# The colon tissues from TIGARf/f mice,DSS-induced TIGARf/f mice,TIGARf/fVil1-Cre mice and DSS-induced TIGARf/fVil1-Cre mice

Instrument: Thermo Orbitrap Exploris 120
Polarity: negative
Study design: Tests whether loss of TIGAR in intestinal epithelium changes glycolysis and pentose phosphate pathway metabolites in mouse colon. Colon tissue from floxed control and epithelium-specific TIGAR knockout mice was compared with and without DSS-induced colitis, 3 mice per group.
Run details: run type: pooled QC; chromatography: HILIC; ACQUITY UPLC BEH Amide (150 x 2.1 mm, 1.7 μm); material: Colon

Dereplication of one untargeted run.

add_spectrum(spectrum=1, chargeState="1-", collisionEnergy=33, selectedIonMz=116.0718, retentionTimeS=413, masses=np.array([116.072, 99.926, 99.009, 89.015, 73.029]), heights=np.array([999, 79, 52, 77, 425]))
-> C5H10NO2-; most likely C5H11NO2 as [M-H]-. No structure assigned.
Annotated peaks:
  116.072: C5H10NO2- precursor
  73.029: C3H5O2- loss of C2H5N
Structure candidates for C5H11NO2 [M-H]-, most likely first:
  VALINE, CC(C)C(N)C(=O)O, p=0.11
  3-amino-2-methylbutanoic acid, CC(N)C(C)C(=O)O, p=0.08
  other, p=0.81

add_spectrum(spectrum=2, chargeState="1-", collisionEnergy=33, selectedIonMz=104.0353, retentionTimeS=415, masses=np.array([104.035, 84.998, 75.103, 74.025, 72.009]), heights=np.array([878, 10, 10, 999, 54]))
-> C3H6NO3-; most likely C3H7NO3 as [M-H]-. No structure assigned.
Annotated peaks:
  104.035: C3H6NO3- precursor
  74.025: C2H4NO2- loss of CH2O
  72.009: C2H2NO2- loss of CH4O
Structure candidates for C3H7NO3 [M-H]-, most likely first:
  SERINE, NC(CO)C(=O)O, p=0.41
  2,3-dihydroxypropanamide, NC(=O)C(O)CO, p=0.05
  other, p=0.54

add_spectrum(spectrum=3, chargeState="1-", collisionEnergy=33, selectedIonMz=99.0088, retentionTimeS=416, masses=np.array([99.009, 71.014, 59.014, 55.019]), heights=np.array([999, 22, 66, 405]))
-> C4H3O3-; most likely C4H4O3 as [M-H]-. No structure assigned.
Annotated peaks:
  99.009: C4H3O3- precursor
  71.014: C3H3O2- loss of CO
  55.019: C3H3O- loss of CO2
Structure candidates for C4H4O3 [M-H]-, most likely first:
  Succinic anhydride, O=C1CCC(=O)O1, p=0.46
  2-hydroxybuta-2,3-dienoic acid, C=C=C(O)C(=O)O, p=0.05
  other, p=0.49

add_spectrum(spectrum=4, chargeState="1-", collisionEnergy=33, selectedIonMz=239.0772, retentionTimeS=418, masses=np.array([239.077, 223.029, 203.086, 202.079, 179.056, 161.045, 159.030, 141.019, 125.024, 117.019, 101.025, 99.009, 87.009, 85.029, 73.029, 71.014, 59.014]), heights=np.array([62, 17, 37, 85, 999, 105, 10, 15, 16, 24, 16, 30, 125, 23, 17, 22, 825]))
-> Ion formula C8H15O8-; adduct and structure open.
Annotated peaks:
  239.077: C8H15O8- precursor
  179.056: C6H11O6- loss of C2H4O2
  161.045: C6H9O5- loss of C2H6O3
  87.009: C3H3O3- loss of C5H12O5
  59.014: C2H3O2- loss of C6H12O6

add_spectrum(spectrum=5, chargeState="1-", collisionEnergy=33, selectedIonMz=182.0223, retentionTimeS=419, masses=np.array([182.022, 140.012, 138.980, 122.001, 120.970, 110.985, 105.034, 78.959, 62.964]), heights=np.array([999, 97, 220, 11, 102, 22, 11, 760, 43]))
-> Ion formula C4H9NO5P-; adduct and structure open.
Annotated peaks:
  182.022: C4H9NO5P- precursor
  140.012: C2H7NO4P- loss of C2H2O
  138.980: C2H4O5P- loss of C2H5N
  120.970: C2H2O4P- loss of C2H7NO
  78.959: O3P- loss of C4H9NO2

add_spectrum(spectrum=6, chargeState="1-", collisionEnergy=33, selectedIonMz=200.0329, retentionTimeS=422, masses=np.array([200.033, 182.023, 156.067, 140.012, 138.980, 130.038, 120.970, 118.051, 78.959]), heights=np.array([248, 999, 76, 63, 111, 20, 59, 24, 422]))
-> C4H11NO6P-; most likely C4H12NO6P as [M-H]-. No structure assigned. Class: Organic phosphonic acids and derivatives.
Annotated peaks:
  200.033: C4H11NO6P- precursor
  182.023: C4H9NO5P- loss of H2O
  140.012: C2H7NO4P- loss of C2H4O2
  138.980: C2H4O5P- loss of C2H7NO
  120.970: C2H2O4P- loss of C2H9NO2
  78.959: O3P- loss of C4H11NO3
Structure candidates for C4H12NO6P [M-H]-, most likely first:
  NCCOP(=O)(O)OCC(O)O (in silico), p=0.12
  other, p=0.88

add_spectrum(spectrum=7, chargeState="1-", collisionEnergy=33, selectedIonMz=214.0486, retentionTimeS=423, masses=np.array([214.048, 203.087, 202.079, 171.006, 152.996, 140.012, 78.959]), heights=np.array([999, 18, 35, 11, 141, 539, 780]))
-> Ion formula C5H13NO6P-; adduct and structure open. Class: Glycerophospholipids.
Annotated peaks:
  214.048: C5H13NO6P- precursor
  152.996: C3H6O5P- loss of C2H7NO
  140.012: C2H7NO4P- loss of C3H6O2
  78.959: O3P- loss of C5H13NO3

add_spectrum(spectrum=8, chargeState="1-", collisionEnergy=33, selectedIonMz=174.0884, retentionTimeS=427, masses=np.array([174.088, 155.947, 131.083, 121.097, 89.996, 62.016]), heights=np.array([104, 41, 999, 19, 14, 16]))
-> C6H12N3O3-; most likely C6H13N3O3 as [M-H]-. No structure assigned. Class: Carboxylic acids and derivatives.
Annotated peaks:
  174.088: C6H12N3O3- precursor
  131.083: C5H11N2O2- loss of HNCO
Structure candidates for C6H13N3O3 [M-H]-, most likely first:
  Citrulline, NC(=O)NCCCC(N)C(=O)O, p=0.36
  other, p=0.64

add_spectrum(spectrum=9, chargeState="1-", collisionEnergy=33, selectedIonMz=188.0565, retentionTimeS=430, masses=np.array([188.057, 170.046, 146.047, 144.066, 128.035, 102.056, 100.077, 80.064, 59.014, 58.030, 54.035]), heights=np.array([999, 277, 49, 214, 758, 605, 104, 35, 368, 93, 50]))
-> [M-H]- of N-acetyl-dl-glutamic acid (C7H11NO5); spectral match. OC(=O)CCC(NC(C)=O)C(=O)O.
Annotated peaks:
  188.057: C7H10NO5- precursor
  170.046: C7H8NO4- loss of H2O
  144.066: C6H10NO3- loss of CO2
  128.035: C5H6NO3- (*CC(NC(C)=O)C(=O)O)
  102.056: C4H8NO2- loss of C3H2O3
  100.077: C5H10NO- loss of C2O4
  59.014: C2H3O2- acetate or sugar cross-ring ion
  58.030: C2H4NO- loss of C5H6O4

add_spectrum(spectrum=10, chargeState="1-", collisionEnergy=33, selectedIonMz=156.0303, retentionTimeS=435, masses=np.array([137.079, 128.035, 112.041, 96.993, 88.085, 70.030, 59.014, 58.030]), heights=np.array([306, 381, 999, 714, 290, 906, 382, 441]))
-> C6H6NO4-; most likely C6H7NO4 as [M-H]-. No structure assigned.
Annotated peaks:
  128.035: C5H6NO3- loss of CO
  112.041: C5H6NO2- loss of CO2
  96.993: C4HO3- loss of C2H5NO
  70.030: C3H4NO- loss of C3H2O3
  59.014: C2H3O2- loss of C4H3NO2
  58.030: C2H4NO- loss of C4H2O3
Structure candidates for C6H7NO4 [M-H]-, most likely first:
  N-(2,5-dioxooxolan-3-yl)acetamide, CC(=O)NC1CC(=O)OC1=O, p=0.34
  CC(=O)NC(=O)C=CC(=O)O (in silico), p=0.04
  CC(=O)N1C(=O)CC1C(=O)O (in silico), p=0.03
  other, p=0.59

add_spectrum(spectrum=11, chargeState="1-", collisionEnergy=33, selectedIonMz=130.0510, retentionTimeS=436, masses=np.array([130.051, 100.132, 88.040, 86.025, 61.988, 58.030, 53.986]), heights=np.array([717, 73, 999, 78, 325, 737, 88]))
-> Ion formula C5H8NO3-; adduct and structure open. Class: Carboxylic acids and derivatives.
Annotated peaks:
  130.051: C5H8NO3- precursor
  88.040: C3H6NO2- loss of C2H2O
  86.025: C3H4NO2- loss of C2H4O
  58.030: C2H4NO- loss of C3H4O2

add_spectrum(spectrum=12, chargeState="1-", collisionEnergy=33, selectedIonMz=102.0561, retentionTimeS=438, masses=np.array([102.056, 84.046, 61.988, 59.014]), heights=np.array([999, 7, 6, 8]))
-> Ion formula C4H8NO2-; adduct and structure open.
Annotated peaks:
  102.056: C4H8NO2- precursor
  84.046: C4H6NO- loss of H2O
  59.014: C2H3O2- loss of C2H5N

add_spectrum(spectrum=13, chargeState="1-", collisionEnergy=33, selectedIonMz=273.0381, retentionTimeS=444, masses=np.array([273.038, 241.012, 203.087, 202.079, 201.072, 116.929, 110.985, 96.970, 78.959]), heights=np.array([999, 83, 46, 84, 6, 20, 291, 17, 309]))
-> C7H14O9P-; most likely C7H15O9P as [M-H]-. No structure assigned.
Annotated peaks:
  273.038: C7H14O9P- precursor
  241.012: C6H10O8P- loss of CH4O
  110.985: CH4O4P- loss of C6H10O5
  96.970: H2O4P- loss of C7H12O5
  78.959: O3P- loss of C7H14O6
Structure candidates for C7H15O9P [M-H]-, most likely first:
  COP(=O)(O)OC1C(O)C(O)C(O)C(O)C1O, p=0.44
  COP(=O)(O)OC1OC(CO)C(O)C(O)C1O, p=0.24
  COP(=O)(O)OCC1OC(O)C(O)C(O)C1O, p=0.05
  COC1OC(COP(=O)(O)O)C(O)C(O)C1O, p=0.05
  other, p=0.22

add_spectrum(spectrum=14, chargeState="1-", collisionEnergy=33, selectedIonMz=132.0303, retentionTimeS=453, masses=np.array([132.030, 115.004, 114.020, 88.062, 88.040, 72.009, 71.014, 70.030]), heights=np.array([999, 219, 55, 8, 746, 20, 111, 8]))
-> Ion formula C4H6NO4-; adduct and structure open. Class: Carboxylic acids and derivatives.
Annotated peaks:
  132.030: C4H6NO4- precursor
  115.004: C4H3O4- loss of NH3
  114.020: C4H4NO3- loss of H2O
  88.040: C3H6NO2- loss of CO2
  71.014: C3H3O2- loss of CH3NO2

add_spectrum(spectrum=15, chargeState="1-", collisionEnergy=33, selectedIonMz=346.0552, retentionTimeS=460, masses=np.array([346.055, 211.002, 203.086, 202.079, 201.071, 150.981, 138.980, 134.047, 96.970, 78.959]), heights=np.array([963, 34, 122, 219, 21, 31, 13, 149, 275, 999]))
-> C10H14N5O7P, seen as [M-H]-. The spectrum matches adenosine 5'-monophosphate, Nc1ncnc2c1ncn2C1OC(COP(=O)(O)O)C(O)C1O (MSI level 2). The isomer 3'-AMP (Nc1ncnc2c1ncn2C1OC(CO)C(OP(=O)(O)O)C1O) fits about as well. (Nucleosides, nucleotides, and analogues > Purine nucleotides).
Annotated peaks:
  346.055: C10H13N5O7P- precursor
  138.980: C2H4O5P-
  134.047: C5H4N5-
  96.970: H2O4P-
  78.959: O3P-

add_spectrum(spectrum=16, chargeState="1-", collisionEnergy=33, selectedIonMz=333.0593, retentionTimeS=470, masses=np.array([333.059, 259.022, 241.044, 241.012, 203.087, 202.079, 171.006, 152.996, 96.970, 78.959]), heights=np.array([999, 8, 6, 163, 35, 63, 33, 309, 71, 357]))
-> C9H18O11P-; most likely C9H19O11P as [M-H]-. No structure assigned.
Annotated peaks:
  333.059: C9H18O11P- precursor
  241.012: C6H10O8P- loss of C3H8O3
  171.006: C3H8O6P- loss of C6H10O5
  152.996: C3H6O5P- loss of C6H12O6
  96.970: H2O4P-
  78.959: O3P-
Structure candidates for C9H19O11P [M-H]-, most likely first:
  Glycerylphosphoinositol, O=P(O)(OCC(O)CO)OC1C(O)C(O)C(O)C(O)C1O, p=0.49
  O=P(O)(OCC(O)CO)OC1OC(CO)C(O)C(O)C1O, p=0.07
  O=P(O)(OC(CO)CO)OC1C(O)C(O)C(O)C(O)C1O (in silico), p=0.03
  other, p=0.41

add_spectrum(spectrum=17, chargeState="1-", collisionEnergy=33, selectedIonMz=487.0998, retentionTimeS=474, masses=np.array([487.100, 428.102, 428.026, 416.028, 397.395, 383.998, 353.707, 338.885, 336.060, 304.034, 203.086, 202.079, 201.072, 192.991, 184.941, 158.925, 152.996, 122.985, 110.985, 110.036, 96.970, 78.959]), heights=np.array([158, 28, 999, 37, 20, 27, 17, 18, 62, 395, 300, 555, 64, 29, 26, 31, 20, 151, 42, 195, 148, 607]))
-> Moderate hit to Citicoline, C[N+](C)(C)CCOP(=O)([O-])OP(=O)(O)OCC1OC(n2ccc(N)nc2=O)C(O)C1O; C14H26N4O11P2 as [M-H]-. The formula is firmer than the structure. Compound class: Nucleosides, nucleotides, and analogues > Pyrimidine nucleotides.
Annotated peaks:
  487.100: C14H25N4O11P2- precursor
  428.026: C11H16N3O11P2- loss of C3H9N
  336.060: C10H15N3O8P- loss of C4H10NO3P
  304.034: C9H11N3O7P- loss of C5H14NO4P
  122.985: C2H4O4P-
  110.985: CH4O4P-
  110.036: C4H4N3O-
  96.970: H2O4P-
  78.959: O3P-

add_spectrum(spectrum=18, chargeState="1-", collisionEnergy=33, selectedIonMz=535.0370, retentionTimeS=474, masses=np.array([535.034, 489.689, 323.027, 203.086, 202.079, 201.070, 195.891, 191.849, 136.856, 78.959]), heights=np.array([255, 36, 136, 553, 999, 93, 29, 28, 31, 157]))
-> C14H21N2O16P2-; most likely C14H22N2O16P2 as [M-H]-. No structure assigned.
Annotated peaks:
  535.034: C14H21N2O16P2- precursor
  323.027: C13H9NO9-•
  78.959: O3P-
Structure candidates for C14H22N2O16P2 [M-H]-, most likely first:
  UDP-xylose, O=c1nc(O)ccn1C1OC(COP(=O)(O)OP(=O)(O)OC2OCC(O)C(O)C2O)C(O)C1O, p=0.29
  O=c1ccn(C2OC(COP(=O)(O)OP(=O)(O)OC3OC(CO)C(O)C3O)C(O)C2O)c(=O)[nH]1, p=0.22
  Uridine 5'-(alpha-apio-furanosyl pyrophosphate), O=c1ccn(C2OC(COP(=O)(O)OP(=O)(O)OC3OCC(O)(CO)C3O)C(O)C2O)c(=O)[nH]1, p=0.06
  O=c1ccn(C2OC(COP(=O)(O)OP(=O)(O)OCC3OC(O)C(O)C3O)C(O)C2O)c(=O)[nH]1, p=0.05
  other, p=0.38
